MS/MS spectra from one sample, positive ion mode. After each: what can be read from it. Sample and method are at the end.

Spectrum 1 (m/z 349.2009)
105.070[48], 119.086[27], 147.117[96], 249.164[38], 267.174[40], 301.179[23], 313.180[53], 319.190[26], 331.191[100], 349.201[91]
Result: Composition C20H29O5+; not identified further. (p = 1.00). It comes off at 3.0 min.
Peaks:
  349.201 = C20H29O5+ precursor
  331.191 = C20H27O4+ (H2O lost)
  319.190 = C19H27O4+ (CH2O lost)
  313.180 = C20H25O3+ (2 H2O lost)
  267.174 = C19H23O+ (CH6O4 lost)
  249.164 = C19H21+
  147.117 = C11H15+
  119.086 = C9H11+
  105.070 = C8H9+

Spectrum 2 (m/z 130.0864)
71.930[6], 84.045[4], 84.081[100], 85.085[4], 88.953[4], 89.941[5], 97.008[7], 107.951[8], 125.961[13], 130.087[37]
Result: Likely formula C6H11NO2 ([M+H]+, ion C6H12NO2+). Class: Carboxylic acids and derivatives. (p = 0.98). It comes off at 3.1 min.
Peaks:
  130.087 = C6H12NO2+ precursor
  84.081 = C5H10N+ (CH2O2 lost)
  84.045 = C4H6NO+ (C2H6O lost)
Structure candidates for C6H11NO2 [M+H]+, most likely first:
  Pipecolic acid, O=C(O)C1CCCCN1 (37%)
  N-Methyl-L-proline, CN1CCCC1C(=O)O (4%)
  something else (59%)

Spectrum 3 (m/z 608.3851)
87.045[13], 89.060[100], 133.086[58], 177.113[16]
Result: Level 3: C26H54O14 | [M+NH4]+ | HO-PEG13-OH or isomer | OCCOCCOCCOCCOCCOCCOCCOCCOCCOCCOCCOCCOCCO. It comes off at 3.1 min.
Peaks:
  177.113 = C8H17O4+
  133.086 = C6H13O3+
  89.060 = C4H9O2+
  87.045 = C4H7O2+

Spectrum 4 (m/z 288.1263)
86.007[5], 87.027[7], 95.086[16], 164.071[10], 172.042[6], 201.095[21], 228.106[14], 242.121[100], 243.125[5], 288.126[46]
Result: Composition C13H22NO4S+; not identified further. Class: Carboxylic acids and derivatives. (p = 0.91). It comes off at 3.1 min.
Peaks:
  288.126 = C13H22NO4S+ precursor
  242.121 = C12H20NO2S+ (CH2O2 lost)
  228.106 = C11H18NO2S+ (C2H4O2 lost)
  201.095 = C10H17O2S+ (C3H5NO2 lost)
  172.042 = C7H10NO2S+
  164.071 = C9H10NO2+
  95.086 = C7H11+
  87.027 = C4H7S+
  86.007 = C3H4NS+

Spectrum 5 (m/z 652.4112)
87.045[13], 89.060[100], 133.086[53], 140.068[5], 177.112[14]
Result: Tentative: HO-PEG14-OH (C28H58O15, [M+NH4]+), OCCOCCOCCOCCOCCOCCOCCOCCOCCOCCOCCOCCOCCOCCO, or a close isomer. It comes off at 3.1 min.
Peaks:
  177.112 = C8H17O4+
  133.086 = C6H13O3+
  89.060 = C4H9O2+
  87.045 = C4H7O2+

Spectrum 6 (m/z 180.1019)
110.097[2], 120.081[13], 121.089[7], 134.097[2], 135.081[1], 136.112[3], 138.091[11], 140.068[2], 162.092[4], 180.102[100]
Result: Composition C10H14NO2+; not identified further. (p = 0.99). It comes off at 3.2 min.
Peaks:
  180.102 = C10H14NO2+ precursor
  162.092 = C10H12NO+ (H2O lost)
  138.091 = C8H12NO+ (C2H2O lost)
  136.112 = C9H14N+ (CO2 lost)
  135.081 = C9H11O+ (CH3NO lost)
  134.097 = C9H12N+ (CH2O2 lost)
  121.089 = C8H11N+•
  120.081 = C8H10N+ (C2H4O2 lost)
  110.097 = C7H12N+ (C3H2O2 lost)

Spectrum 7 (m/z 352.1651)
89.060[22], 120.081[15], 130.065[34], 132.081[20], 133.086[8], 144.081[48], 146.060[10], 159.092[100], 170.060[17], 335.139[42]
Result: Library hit: Trp-Phe; C20H21N3O3; [M+H]+; NC(Cc1c[nH]c2ccccc12)C(=O)NC(Cc1ccccc1)C(=O)O. (Carboxylic acids and derivatives). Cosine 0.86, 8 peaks. It comes off at 3.2 min.
Peaks:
  335.139 = C20H19N2O3+ (NH3 lost)
  170.060 = C11H8NO+
  159.092 = C10H11N2+ tryptophan immonium
  146.060 = C9H8NO+
  144.081 = C10H10N+
  132.081 = C9H10N+ (piece *Cc1c[nH]c2ccccc12)
  130.065 = C9H8N+ indolylmethyl (quinolinium)
  120.081 = C8H10N+ phenylalanine immonium

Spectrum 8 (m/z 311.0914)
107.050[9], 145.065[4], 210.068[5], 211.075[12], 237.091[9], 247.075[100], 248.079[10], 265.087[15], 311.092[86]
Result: Composition C18H15O5+; not identified further. (p = 1.00). It comes off at 3.2 min.
Peaks:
  311.092 = C18H15O5+ precursor
  265.087 = C17H13O3+ (CH2O2 lost)
  247.075 = C17H11O2+ (CH2O2 + H2O lost)
  237.091 = C16H13O2+ (C2H2O3 lost)
  211.075 = C14H11O2+
  145.065 = C10H9O+
  107.050 = C7H7O+

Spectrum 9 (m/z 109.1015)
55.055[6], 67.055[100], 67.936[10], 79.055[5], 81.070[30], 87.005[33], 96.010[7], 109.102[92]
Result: Composition C8H13+; not identified further. Possibly formed in the source. (p = 1.00). It comes off at 3.2 min.
Peaks:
  109.102 = C8H13+ precursor
  81.070 = C6H9+ (C2H4 lost)
  79.055 = C6H7+ (C2H6 lost)
  67.055 = C5H7+ (C3H6 lost)
  55.055 = C4H7+ (C4H6 lost)

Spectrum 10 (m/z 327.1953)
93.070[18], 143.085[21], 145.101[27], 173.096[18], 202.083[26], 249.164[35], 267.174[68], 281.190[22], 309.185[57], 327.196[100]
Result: Composition C21H27O3+; not identified further. (p = 1.00). It comes off at 3.2 min.
Peaks:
  327.196 = C21H27O3+ precursor
  309.185 = C21H25O2+ (H2O lost)
  281.190 = C20H25O+ (CH2O2 lost)
  267.174 = C19H23O+ (C2H4O2 lost)
  249.164 = C19H21+ (C2H6O3 lost)
  173.096 = C12H13O+
  145.101 = C11H13+
  143.085 = C11H11+
  93.070 = C7H9+

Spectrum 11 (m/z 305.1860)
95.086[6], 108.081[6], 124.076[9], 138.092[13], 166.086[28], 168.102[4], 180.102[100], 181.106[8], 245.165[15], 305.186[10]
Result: Composition C17H25N2O3+; not identified further. (p = 0.98). It comes off at 3.2 min.
Peaks:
  305.186 = C17H25N2O3+ precursor
  245.165 = C15H21N2O+ (C2H4O2 lost)
  180.102 = C10H14NO2+
  168.102 = C9H14NO2+
  166.086 = C9H12NO2+
  138.092 = C8H12NO+
  124.076 = C7H10NO+
  108.081 = C7H10N+
  95.086 = C7H11+

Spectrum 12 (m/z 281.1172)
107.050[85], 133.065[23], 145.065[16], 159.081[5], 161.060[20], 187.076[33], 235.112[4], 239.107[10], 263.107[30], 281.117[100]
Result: Composition C18H17O3+; not identified further. (p = 1.00). It comes off at 3.2 min.
Peaks:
  281.117 = C18H17O3+ precursor
  263.107 = C18H15O2+ (H2O lost)
  239.107 = C16H15O2+ (C2H2O lost)
  235.112 = C17H15O+ (CH2O2 lost)
  187.076 = C12H11O2+ (C6H6O lost)
  161.060 = C10H9O2+
  159.081 = C11H11O+
  145.065 = C10H9O+
  133.065 = C9H9O+
  107.050 = C7H7O+

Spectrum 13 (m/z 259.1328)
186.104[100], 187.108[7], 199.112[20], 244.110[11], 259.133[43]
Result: Composition C16H19O3+; not identified further. (p = 0.99). It comes off at 3.2 min.
Peaks:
  259.133 = C16H19O3+ precursor
  244.110 = C15H16O3+•
  199.112 = C14H15O+ (C2H4O2 lost)
  186.104 = C13H14O+•

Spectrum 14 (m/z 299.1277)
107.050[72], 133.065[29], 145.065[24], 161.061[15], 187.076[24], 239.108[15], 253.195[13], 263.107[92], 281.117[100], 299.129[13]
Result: C18H18O4, [M+H]+: Enterolactone or an isomer (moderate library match). O=C1OCC(Cc2cccc(O)c2)C1Cc1cccc(O)c1. Class: Lignans, neolignans and related compounds > Furanoid lignans. It comes off at 3.2 min.
Peaks:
  299.129 = C18H19O4+ precursor
  281.117 = C18H17O3+ (H2O lost)
  263.107 = C18H15O2+ (2 H2O lost)
  239.108 = C16H15O2+ (C2H4O2 lost)
  187.076 = C12H11O2+
  161.061 = C10H9O2+
  145.065 = C10H9O+
  133.065 = C9H9O+
  107.050 = C7H7O+

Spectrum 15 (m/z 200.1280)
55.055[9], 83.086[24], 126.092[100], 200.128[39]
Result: Likely formula C10H17NO3 ([M+H]+, ion C10H18NO3+). (p = 0.96). It comes off at 3.3 min.
Peaks:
  200.128 = C10H18NO3+ precursor
  126.092 = C7H12NO+ (C3H6O2 lost)
  83.086 = C6H11+
  55.055 = C4H7+

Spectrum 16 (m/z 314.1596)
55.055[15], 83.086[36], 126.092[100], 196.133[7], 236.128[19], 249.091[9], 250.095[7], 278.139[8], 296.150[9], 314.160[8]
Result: Composition C15H24NO6+; not identified further. Class: Carboxylic acids and derivatives. (p = 0.97). It comes off at 3.3 min.
Peaks:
  314.160 = C15H24NO6+ precursor
  296.150 = C15H22NO5+ (H2O lost)
  278.139 = C15H20NO4+ (2 H2O lost)
  236.128 = C13H18NO3+ (C2H6O3 lost)
  196.133 = C11H18NO2+
  126.092 = C7H12NO+
  83.086 = C6H11+
  55.055 = C4H7+

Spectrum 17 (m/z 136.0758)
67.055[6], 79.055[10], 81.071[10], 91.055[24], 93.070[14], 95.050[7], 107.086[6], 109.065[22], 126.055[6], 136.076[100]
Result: Composition C8H10NO+; not identified further. (p = 1.00). It comes off at 3.3 min.
Peaks:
  136.076 = C8H10NO+ precursor
  109.065 = C7H9O+ (HCN lost)
  95.050 = C6H7O+ (C2H3N lost)
  93.070 = C7H9+ (HNCO lost)
  91.055 = C7H7+ (CH3NO lost)
  81.071 = C6H9+ (C2HNO lost)
  79.055 = C6H7+ (C2H3NO lost)
  67.055 = C5H7+ (C3H3NO lost)

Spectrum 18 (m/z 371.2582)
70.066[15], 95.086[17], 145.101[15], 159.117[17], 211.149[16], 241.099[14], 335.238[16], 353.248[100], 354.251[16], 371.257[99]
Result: The ion is best explained as C24H35O3+. It comes off at 3.4 min.
Peaks:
  371.257 = C24H35O3+ precursor
  353.248 = C24H33O2+ (H2O lost)
  335.238 = C24H31O+ (2 H2O lost)
  211.149 = C16H19+
  159.117 = C12H15+
  145.101 = C11H13+
  95.086 = C7H11+

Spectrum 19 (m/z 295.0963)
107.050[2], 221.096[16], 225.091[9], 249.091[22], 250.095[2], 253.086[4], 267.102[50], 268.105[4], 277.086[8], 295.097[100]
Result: Composition C18H15O4+; not identified further. (p = 1.00). It comes off at 3.4 min.
Peaks:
  295.097 = C18H15O4+ precursor
  277.086 = C18H13O3+ (H2O lost)
  267.102 = C17H15O3+ (CO lost)
  253.086 = C16H13O3+ (C2H2O lost)
  249.091 = C17H13O2+ (CH2O2 lost)
  225.091 = C15H13O2+ (C3H2O2 lost)
  221.096 = C16H13O+ (C2H2O3 lost)
  107.050 = C7H7O+

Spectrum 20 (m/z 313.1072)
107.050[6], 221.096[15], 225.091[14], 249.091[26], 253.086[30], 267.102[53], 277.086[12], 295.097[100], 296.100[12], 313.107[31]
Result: Composition C18H17O5+; not identified further. (p = 1.00). It comes off at 3.4 min.
Peaks:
  313.107 = C18H17O5+ precursor
  295.097 = C18H15O4+ (H2O lost)
  277.086 = C18H13O3+ (2 H2O lost)
  267.102 = C17H15O3+ (CH2O2 lost)
  253.086 = C16H13O3+ (C2H4O2 lost)
  249.091 = C17H13O2+ (CH2O2 + H2O lost)
  225.091 = C15H13O2+ (C3H4O3 lost)
  221.096 = C16H13O+ (C2H4O4 lost)
  107.050 = C7H7O+

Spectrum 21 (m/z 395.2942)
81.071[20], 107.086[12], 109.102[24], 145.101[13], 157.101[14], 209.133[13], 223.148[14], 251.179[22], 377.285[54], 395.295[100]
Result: Composition C27H39O2+; not identified further. Class: Steroids and steroid derivatives. (p = 0.99). It comes off at 3.4 min.
Peaks:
  395.295 = C27H39O2+ precursor
  377.285 = C27H37O+ (H2O lost)
  251.179 = C19H23+
  223.148 = C17H19+
  209.133 = C16H17+
  157.101 = C12H13+
  145.101 = C11H13+
  109.102 = C8H13+
  107.086 = C8H11+
  81.071 = C6H9+

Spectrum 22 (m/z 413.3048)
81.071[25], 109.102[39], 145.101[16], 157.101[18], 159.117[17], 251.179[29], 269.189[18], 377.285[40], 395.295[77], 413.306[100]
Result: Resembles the [M+H-2H2O]+ spectrum of 5beta-Bufol (CC(CCCC(C)(O)CO)C1CCC2C3C(O)CC4CC(O)CCC4(C)C3CC(O)C12C, m/z 417.3363); the precursor differs by -H4. That gives C27H41O3+. Treat the relationship as a lead only. It comes off at 3.4 min.
Peaks:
  413.306 = C27H41O3+ precursor
  395.295 = C27H39O2+ (H2O lost)
  377.285 = C27H37O+ (2 H2O lost)
  251.179 = C19H23+
  159.117 = C12H15+
  157.101 = C12H13+
  145.101 = C11H13+
  109.102 = C8H13+

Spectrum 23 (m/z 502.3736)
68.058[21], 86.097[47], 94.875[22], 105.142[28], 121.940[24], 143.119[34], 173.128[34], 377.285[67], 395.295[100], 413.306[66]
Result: Unknown. It comes off at 3.4 min.

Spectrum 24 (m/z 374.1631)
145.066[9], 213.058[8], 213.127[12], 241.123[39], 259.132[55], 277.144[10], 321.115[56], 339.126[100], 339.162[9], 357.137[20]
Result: Likely formula C17H24O6S ([M+NH4]+, ion C17H28NO6S+). (p = 0.96). It comes off at 3.5 min.
Peaks:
  357.137 = C17H25O6S+ (NH3 lost)
  339.126 = C17H23O5S+ (H2O + NH3 lost)
  321.115 = C17H21O4S+ (2 H2O + NH3 lost)
  277.144 = C16H21O4+ (CH7NO2S lost)
  241.123 = C16H17O2+
  213.127 = C15H17O+
  213.058 = C10H13O3S+
  145.066 = C10H9O+

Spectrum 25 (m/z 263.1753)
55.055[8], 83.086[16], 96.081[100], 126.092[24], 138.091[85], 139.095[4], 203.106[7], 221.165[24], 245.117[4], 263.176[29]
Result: Tentative composition C15H23N2O2+. (p = 0.58). It comes off at 3.5 min.
Peaks:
  263.176 = C15H23N2O2+ precursor
  221.165 = C13H21N2O+ (C2H2O lost)
  138.091 = C8H12NO+
  126.092 = C7H12NO+
  96.081 = C6H10N+
  83.086 = C6H11+
  55.055 = C4H7+

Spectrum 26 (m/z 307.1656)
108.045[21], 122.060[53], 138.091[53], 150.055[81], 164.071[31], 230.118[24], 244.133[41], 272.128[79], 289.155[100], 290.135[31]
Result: Composition C16H23N2O4+; not identified further. (p = 0.98). It comes off at 3.5 min.
Peaks:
  289.155 = C16H21N2O3+ (H2O lost)
  272.128 = C16H18NO3+ (H2O + NH3 lost)
  244.133 = C15H18NO2+ (CH5NO2 lost)
  230.118 = C14H16NO2+ (C2H7NO2 lost)
  164.071 = C9H10NO2+
  150.055 = C8H8NO2+
  138.091 = C8H12NO+
  122.060 = C7H8NO+
  108.045 = C6H6NO+

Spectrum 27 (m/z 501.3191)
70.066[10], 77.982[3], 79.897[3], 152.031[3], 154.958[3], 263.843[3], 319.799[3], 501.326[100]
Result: Unassigned. It comes off at 3.5 min.

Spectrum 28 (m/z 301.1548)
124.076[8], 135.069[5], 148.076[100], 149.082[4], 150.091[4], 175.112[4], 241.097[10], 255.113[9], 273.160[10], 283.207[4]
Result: Composition C17H21N2O3+; not identified further. (p = 1.00). It comes off at 3.5 min.
Peaks:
  273.160 = C16H21N2O2+ (CO lost)
  255.113 = C15H15N2O2+ (C2H6O lost)
  241.097 = C14H13N2O2+ (C3H8O lost)
  175.112 = C12H15O+
  150.091 = C9H12NO+
  148.076 = C9H10NO+
  124.076 = C7H10NO+

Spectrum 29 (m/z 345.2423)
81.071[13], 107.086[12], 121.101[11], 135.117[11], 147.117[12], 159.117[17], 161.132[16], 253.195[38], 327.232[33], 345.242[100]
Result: Composition C22H33O3+; not identified further. (p = 1.00). It comes off at 3.5 min.
Peaks:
  345.242 = C22H33O3+ precursor
  327.232 = C22H31O2+ (H2O lost)
  253.195 = C19H25+ (C3H8O3 lost)
  161.132 = C12H17+
  159.117 = C12H15+
  147.117 = C11H15+
  135.117 = C10H15+
  121.101 = C9H13+
  107.086 = C8H11+
  81.071 = C6H9+

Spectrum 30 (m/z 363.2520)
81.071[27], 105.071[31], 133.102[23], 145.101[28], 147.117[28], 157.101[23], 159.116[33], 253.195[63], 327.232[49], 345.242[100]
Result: Likely formula C22H34O4 ([M+H]+, ion C22H35O4+). Class: Steroids and steroid derivatives. (p = 0.81). It comes off at 3.5 min.
Peaks:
  345.242 = C22H33O3+ (H2O lost)
  327.232 = C22H31O2+ (2 H2O lost)
  253.195 = C19H25+
  159.116 = C12H15+
  157.101 = C12H13+
  147.117 = C11H15+
  145.101 = C11H13+
  133.102 = C10H13+
  105.071 = C8H9+
  81.071 = C6H9+
Structure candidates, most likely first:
  Dinorhyocholic acid, CC(C(=O)O)C1CCC2C3C(O)C(O)C4CC(O)CCC4(C)C3CCC12C as [M+H-H2O]+ (12%)
  CC1C(=O)OC2CC3C4CCC5CC(O)C(O)CC5(C)C4CCC3(C)C21 as [M+H]+ (9%)
  CC(C(=O)O)C1CCC2C3CCC4CC(O)CCC4(C)C3C(=O)CC12C as [M+H]+ (8%)
  Dinoravicholic acid, CC(C(=O)O)C1C(O)CC2C3C(O)CC4CC(O)CCC4(C)C3CCC21C as [M+H-H2O]+ (7%)
  something else (64%)

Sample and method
Organism: Rattus norvegicus
Instrument: Q Exactive
Strain: Sprague Dawley
Sleep: sleep deprivation
Latitude and longitude as deposited: 42.06 N, 87.67 W
Treatment: control diet
Method: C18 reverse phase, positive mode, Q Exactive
Extract: methanol-water methanol-water (1:1)
Material: feces
Time: time point 3
Dataset: ONR Primary - Stool and Plasma
Repository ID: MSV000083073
